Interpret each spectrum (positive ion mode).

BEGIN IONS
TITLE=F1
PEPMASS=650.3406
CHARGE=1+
79.0544 48 C6H7+
81.0337 71 C5H5O+
81.0702 527 C6H9+
85.0285 628 C4H5O2+
87.0078 193 C3H3O3+
93.0702 282 C7H9+
95.0857 344 C7H11+
97.0287 279 C5H5O2+
105.0184 837 C3H5O4+
107.0858 229 C8H11+
109.0287 213 C6H5O2+
109.1012 361 C8H13+
121.1013 999 C9H13+
121.1228 40
123.1170 56 C9H15+
127.0390 755 C6H7O3+
135.1166 208 C10H15+
145.0499 285 C6H9O4+
149.1329 477 C11H17+
159.0284 66 C6H7O5+
205.1947 277 C15H25+
210.8113 43
231.0504 342 C9H11O7+
273.3370 41
351.9013 48
471.8356 43
END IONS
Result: Likely formula C30H48O14 ([M+NH4]+, ion C30H52NO14+). tR 4.2 min.

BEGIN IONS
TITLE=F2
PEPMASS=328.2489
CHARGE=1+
79.0546 679 C6H7+
81.0701 752 C6H9+
83.0858 361 C6H11+
91.0544 487 C7H7+
93.0700 872 C7H9+
95.0493 373 C6H7O+
95.0856 627 C7H11+
97.1013 368 C7H13+
105.0701 509 C8H9+
107.0856 889 C8H11+
109.1014 999 C8H13+
117.0704 191 C9H9+
119.0857 611 C9H11+
121.1011 647 C9H13+
125.0959 454 C8H13O+
131.0857 306 C10H11+
133.1012 520 C10H13+
135.1174 147 C10H15+
137.0962 408 C9H13O+
145.1015 195 C11H13+
147.1170 264 C11H15+
149.0961 168 C10H13O+
155.1069 241 C9H15O2+
159.1174 102 C12H15+
173.1174 462 C9H17O3+
173.1316 108
189.1122 233 C9H17O4+
275.2006 451 C18H27O2+ (2 H2O + NH3 lost)
END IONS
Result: Ion formula C18H34NO4+; adduct and structure open. tR 4.6 min.

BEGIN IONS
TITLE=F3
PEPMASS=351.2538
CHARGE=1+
79.0546 182 C6H7+
81.0701 254 C6H9+
91.0545 249 C7H7+
93.0700 420 C7H9+
95.0856 286 C7H11+
105.0702 289 C8H9+
107.0858 355 C8H11+
109.1015 205 C8H13+
119.0855 442 C9H11+
121.1013 388 C9H13+
131.0861 83 C10H11+
133.1013 481 C10H13+
135.1172 387 C10H15+
143.0861 83 C11H11+
145.1012 74 C11H13+
147.1167 487 C11H15+
149.1327 297 C11H17+
159.1174 228 C12H15+
161.1333 442 C12H17+
171.1170 180 C13H15+
173.1329 68 C13H17+
175.1481 248 C13H19+
185.1327 78 C14H17+
231.2102 71 C17H27+
241.1951 338 C18H25+
259.2061 999 C18H27O+ (C3H8O3 lost)
277.2158 114 C18H29O2+ (C3H6O2 lost)
351.2540 458 precursor
END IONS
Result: Ion formula C21H35O4+; adduct and structure open. tR 4.8 min.

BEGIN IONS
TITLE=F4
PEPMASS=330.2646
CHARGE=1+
79.0545 376 C6H7+
81.0701 774 C6H9+
83.0494 194 C5H7O+
83.0858 358 C6H11+
91.0542 223 C7H7+
93.0700 505 C7H9+
95.0856 500 C7H11+
97.1014 507 C7H13+
99.0805 181 C6H11O+
105.0700 209 C8H9+
107.0854 460 C8H11+
109.1013 760 C8H13+
111.0806 174 C7H11O+
119.0857 215 C9H11+
121.1013 341 C9H13+
123.1167 246 C9H15+
125.0962 650 C8H13O+
135.1169 213 C10H15+
137.0961 191 C9H13O+
139.1120 258 C9H15O+
147.1165 242 C11H15+
155.1068 338 C9H15O2+
161.1330 222 C12H17+
173.1174 595 C9H17O3+
189.1123 682 C9H17O4+
211.1331 149
277.2160 999 C18H29O2+ (2 H2O + NH3 lost)
295.2266 335 C18H31O3+ (H2O + NH3 lost)
END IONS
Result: Ion formula C18H36NO4+; adduct and structure open. tR 4.8 min.

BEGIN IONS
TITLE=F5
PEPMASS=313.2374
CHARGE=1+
81.0701 221 C6H9+
83.0494 59 C5H7O+
83.0861 61 C6H11+
93.0700 97 C7H9+
95.0857 182 C7H11+
99.0805 309 C6H11O+
109.1017 66 C8H13+
119.0858 83 C9H11+
121.1015 63 C9H13+
125.0962 62 C8H13O+
127.1117 77 C8H15O+
129.1426 47
133.1011 53 C10H13+
135.1168 99 C10H15+
141.1275 538 C9H17O+
151.1122 106 C10H15O+
159.1162 55 C12H15+
161.1327 74 C12H17+
163.1124 78 C11H15O+
169.1229 213 C10H17O2+
174.9010 56
192.9105 101
220.9063 69
248.9005 227
259.2048 59 C18H27O+ (3 H2O lost)
266.9111 50
277.2160 563 C18H29O2+ (2 H2O lost)
295.2265 999 C18H31O3+ (H2O lost)
END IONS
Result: Ion formula C18H33O4+; adduct and structure open. tR 5.0 min.

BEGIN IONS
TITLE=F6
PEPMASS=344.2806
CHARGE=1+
79.0545 392 C6H7+
81.0701 723 C6H9+
83.0495 217 C5H7O+
83.0858 282 C6H11+
91.0541 233 C7H7+
93.0700 790 C7H9+
95.0494 236 C6H7O+
95.0856 581 C7H11+
97.1012 355 C7H13+
105.0339 221 C7H5O+
105.0699 237 C8H9+
107.0856 451 C8H11+
109.1013 999 C8H13+
119.0855 353 C9H11+
121.1014 433 C9H13+
125.0961 360 C8H13O+
133.1010 241 C10H13+
135.1172 249 C10H15+
137.0963 222 C9H13O+
139.1117 383 C9H15O+
147.1169 283 C11H15+
149.1329 254 C11H17+
155.1066 406 C9H15O2+
161.1329 241 C12H17+
173.1176 987 C9H17O3+
193.1226 307
203.1272 236 C10H19O4+
277.2163 935 C18H29O2+ (CH9NO2 lost)
END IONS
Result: Ion formula C19H38NO4+; adduct and structure open. Likely class: Fatty Acyls. tR 5.3 min.

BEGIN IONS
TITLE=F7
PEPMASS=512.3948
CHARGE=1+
81.0701 103 C6H9+
102.0915 225 C5H12NO+
123.1169 261 C9H15+
255.2321 524 C16H31O2+
312.2894 999 C19H38NO2+
512.3937 455 precursor
END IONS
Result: Best ion formula, uncertain: C29H54NO6+. tR 5.3 min.

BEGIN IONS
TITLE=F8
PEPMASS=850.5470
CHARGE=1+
79.0545 52 C6H7+
81.0701 169 C6H9+
85.1012 51 C6H13+
86.0964 87
93.0701 55 C7H9+
95.0857 136 C7H11+
107.0856 60 C8H11+
109.1013 117 C8H13+
135.1170 40 C10H15+
184.0736 495 C5H15NO4P+
573.4891 999 C37H65O4+
END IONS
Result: Ion formula C43H81NO13P+; adduct and structure open. Likely class: Glycerophospholipids. tR 5.3 min.

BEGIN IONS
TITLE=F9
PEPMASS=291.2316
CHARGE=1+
79.0545 492 C6H7+
81.0701 370 C6H9+
83.0857 44 C6H11+
91.0542 107 C7H7+
93.0700 825 C7H9+
95.0856 340 C7H11+
97.1012 42 C7H13+
105.0700 117 C8H9+
107.0856 588 C8H11+
109.1014 235 C8H13+
119.0853 137 C9H11+
121.1013 672 C9H13+
131.0853 75 C10H11+
133.1012 159 C10H13+
135.1169 999 C10H15+
145.1015 99 C11H13+
147.1171 105 C11H15+
149.0960 77 C10H13O+
149.1326 571 C11H17+
159.1169 91 C12H15+
161.1328 89 C12H17+
163.1484 160 C12H19+
171.1155 52
175.1484 90 C13H19+
199.1484 44
241.1952 88 C18H25+ (CH6O2 lost)
259.2056 137 C18H27O+ (CH4O lost)
291.2317 995 precursor
END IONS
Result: Ion formula C19H31O2+; adduct and structure open. Likely class: Fatty Acyls. tR 5.4 min.

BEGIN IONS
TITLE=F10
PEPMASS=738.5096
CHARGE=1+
79.0544 241 C6H7+
81.0702 423 C6H9+
83.0856 75 C6H11+
91.0541 57 C7H7+
93.0699 252 C7H9+
95.0856 347 C7H11+
97.0649 70 C6H9O+
105.0696 58 C8H9+
107.0858 176 C8H11+
109.1011 182 C8H13+
120.9660 231
121.1012 165 C9H13+
128.9652 40
131.0856 70 C10H11+
161.1327 43 C12H17+
164.0089 148
304.2641 277 C20H34NO+
306.2783 369 C20H36NO+
335.2585 65 C21H35O3+
337.2744 54 C21H37O3+
490.3796 44
549.4758 48
575.5027 61 C37H67O4+
595.4720 225
597.4881 999 C39H65O4+
651.0764 51
738.5046 65 precursor
END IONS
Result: Lipid: PE 36:5 (C41H72NO8P, [M+H]+). tR 5.4 min.

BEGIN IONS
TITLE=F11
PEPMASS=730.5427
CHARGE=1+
79.0544 115 C6H7+
81.0701 252 C6H9+
83.0859 95 C6H11+
85.1013 66 C6H13+
86.0965 107 C5H12N+
91.0543 50 C7H7+
93.0700 159 C7H9+
95.0856 276 C7H11+
97.1012 73 C7H13+
105.0698 49 C8H9+
107.0856 106 C8H11+
109.1010 138 C8H13+
113.0004 46 CH6O4P+
119.0857 68 C9H11+
121.1011 147 C9H13+
123.1172 61 C9H15+
124.9999 57 C2H6O4P+
133.1016 50 C10H13+
134.9819 61
135.1169 65 C10H15+
169.0262 131 C4H10O5P+
184.0735 954 C5H15NO4P+
573.4883 234 C37H65O4+
601.5190 999 C39H69O4+
618.4557 74
END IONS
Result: Lipid: PC 32:2 (C40H76NO8P, [M+H]+). tR 5.4 min.

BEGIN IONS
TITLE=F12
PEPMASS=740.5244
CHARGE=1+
79.0545 112 C6H7+
81.0701 359 C6H9+
83.0857 58 C6H11+
93.0700 158 C7H9+
95.0856 353 C7H11+
97.1016 42 C7H13+
105.0698 41 C8H9+
107.0854 101 C8H11+
109.1014 192 C8H13+
119.0855 41 C9H11+
121.1014 110 C9H13+
123.1168 100 C9H15+
133.1012 48 C10H13+
175.1485 50 C13H19+
184.0731 207 C5H15NO4P+
306.2791 315 C20H36NO+
337.2749 135 C21H37O3+
551.5041 134 C35H67O4+
597.4881 47
599.5037 999 C39H67O4+
END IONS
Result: Ion formula C41H75NO8P+; adduct and structure open. Likely class: Glycerophospholipids. tR 5.5 min.

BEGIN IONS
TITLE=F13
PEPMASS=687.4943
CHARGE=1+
81.0701 374 C6H9+
83.0856 94 C6H11+
85.1014 43 C6H13+
93.0701 51 C7H9+
95.0855 393 C7H11+
97.1015 53 C7H13+
107.0854 89 C8H11+
109.1012 183 C8H13+
112.9998 52 CH6O4P+
121.1013 56 C9H13+
123.1170 49 C9H15+
133.1017 50 C10H13+
135.1169 44 C10H15+
169.0266 149 C4H10O5P+
313.2739 45 C19H37O3+
575.5038 999 C37H67O4+
END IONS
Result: Likely formula C38H71O8P ([M+H]+, ion C38H72O8P+). Likely class: Glycerophospholipids. tR 5.5 min.
Structure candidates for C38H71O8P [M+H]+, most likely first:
CCCCCC=CCC=CCCCCCCCC(=O)OC(COC(=O)CCCCCCCCCCCCCCC)COP(=O)(O)OC 30%
CCCCCC=CCC=CCCCCCCCC(=O)OCC(COP(=O)(O)OC)OC(=O)CCCCCCCCCCCCCCC (in silico) 5%
other 65%

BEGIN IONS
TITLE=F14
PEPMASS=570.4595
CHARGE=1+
85.1014 187 C6H13+
89.0598 999 C4H9O2+
97.1010 53 C7H13+
111.1170 47 C8H15+
133.0861 586 C6H13O3+
177.1123 149 C8H17O4+
271.2652 49
553.4286 50
END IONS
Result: Level 3: related to the [M+NH4]+ ion of Polidocanol, CCCCCCCCCCCCOCCOCCOCCOCCOCCOCCOCCOCCOCCO, with -CH2O (-30.0106 Da). Formula C29H60O9, [M+NH4]+. Treat the relationship as a lead only. tR 5.6 min.

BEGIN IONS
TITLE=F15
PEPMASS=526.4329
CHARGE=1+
85.1015 80 C6H13+
89.0599 999
133.0861 624
177.1126 78
218.2218 47
221.1385 60
240.1618 42
310.9890 46
327.2025 83 C14H31O8+
509.4058 150 C27H57O8+ (NH3 lost)
END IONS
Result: Likely formula C27H56O8 ([M+NH4]+, ion C27H60NO8+). Likely class: Organooxygen compounds. tR 5.6 min.
Structure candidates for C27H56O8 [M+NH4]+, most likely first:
CCCCCCCCCCCCCOCCOCCOCCOCCOCCOCCOCCO 19%
CCCCCCCCCCCC(C)OCCOCCOCCOCCOCCOCCOCCO (in silico) 10%
other 71%

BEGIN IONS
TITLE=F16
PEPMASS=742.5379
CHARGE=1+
81.0699 70 C6H9+
86.0967 146 C5H12N+
95.0858 59 C7H11+
121.1018 42 C9H13+
133.1016 42 C10H13+
175.1487 41 C13H19+
184.0735 999 C5H15NO4P+
599.5007 157
601.5231 79
END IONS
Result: Ion formula C41H77NO8P+; adduct and structure open. Likely class: Glycerophospholipids. tR 5.6 min.

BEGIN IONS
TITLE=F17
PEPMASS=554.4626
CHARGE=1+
85.1014 88 C6H13+
89.0598 999
97.1005 46 C7H13+
133.0860 463
177.1129 143
199.0491 41
233.8297 46
519.4042 58
537.4323 81
END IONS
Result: Likely formula C29H60O8 ([M+NH4]+, ion C29H64NO8+). Likely class: Organooxygen compounds. tR 5.8 min.
Structure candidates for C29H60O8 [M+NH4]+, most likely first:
CCCCCCCCCCCCCCCOCCOCCOCCOCCOCCOCCOCCO 48%
other 52%

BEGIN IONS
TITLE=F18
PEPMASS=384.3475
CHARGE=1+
81.0701 157 C6H9+
83.0857 265 C6H11+
85.1012 90 C6H13+
95.0856 202 C7H11+
97.0652 51 C6H9O+
97.1012 271 C7H13+
100.0757 49 C5H10NO+
107.0857 52 C8H11+
109.1013 151 C8H13+
111.1168 113 C8H15+
114.0915 53 C6H12NO+
121.1013 155 C9H13+
123.1171 77 C9H15+
125.0961 47 C8H13O+
125.1327 55 C9H17+
135.1169 163 C10H15+
149.1325 120 C11H17+
163.1482 51 C12H19+
303.3036 205 C22H39+ (CH7NO3 lost)
321.3151 293 C22H41O+ (CH5NO2 lost)
338.3419 999 C22H44NO+ (CH2O2 lost)
END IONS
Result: Likely formula C23H45NO3 ([M+H]+, ion C23H46NO3+). tR 5.8 min.
Structure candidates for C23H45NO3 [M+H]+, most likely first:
23-amino-23-oxotricosanoic acid, NC(=O)CCCCCCCCCCCCCCCCCCCCCC(=O)O 14%
other 86%

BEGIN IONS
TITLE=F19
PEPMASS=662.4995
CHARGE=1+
79.0546 52 C6H7+
81.0702 261 C6H9+
91.0544 103 C7H7+
93.0697 106 C7H9+
95.0855 213 C7H11+
97.1013 67 C7H13+
105.0702 42 C8H9+
107.0856 160 C8H11+
109.1014 55 C8H13+
119.0859 60 C9H11+
121.1011 53 C9H13+
125.0958 47 C8H13O+
133.1007 58 C10H13+
147.1165 44 C11H15+
223.1333 163 C13H19O3+
273.1846 106 C18H25O2+
275.2019 51 C18H27O2+
291.1956 999 C18H27O3+
335.2576 69 C21H35O3+
337.2735 423 C21H37O3+
365.2350 196
627.4640 308 C39H63O6+ (H2O + NH3 lost)
END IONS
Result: Likely formula C39H64O7 ([M+NH4]+, ion C39H68NO7+). tR 6.0 min.

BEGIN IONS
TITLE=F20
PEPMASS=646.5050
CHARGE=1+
78.8737 63
81.0700 375 C6H9+
91.0543 116 C7H7+
93.0700 236 C7H9+
95.0857 249 C7H11+
97.0650 88 C6H9O+
105.0699 293 C8H9+
107.0857 123 C8H11+
109.1018 57 C8H13+
119.0855 120 C9H11+
131.0860 100 C10H11+
133.1011 276 C10H13+
145.1016 112 C11H13+
147.0392 58
147.1166 96 C11H15+
154.9255 66
159.1175 93 C12H15+
163.1478 56 C12H19+
179.1436 68 C12H19O+
219.1743 345 C15H23O+
257.1884 78
275.2007 699 C18H27O2+
312.2379 60
337.2735 751 C21H37O3+
349.2393 114 C24H31NO+•
565.1402 61
611.4672 999 C39H63O5+ (H2O + NH3 lost)
631.7200 66
END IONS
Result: Ion formula C39H68NO6+; adduct and structure open. tR 6.2 min.

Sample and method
Source: Cucumis melo
Instrument: Q Exactive
Treatment: Pseudomonas 1606
Material: stem 5
Project: bacterized plants
Keywords: Bacterized plants
Repository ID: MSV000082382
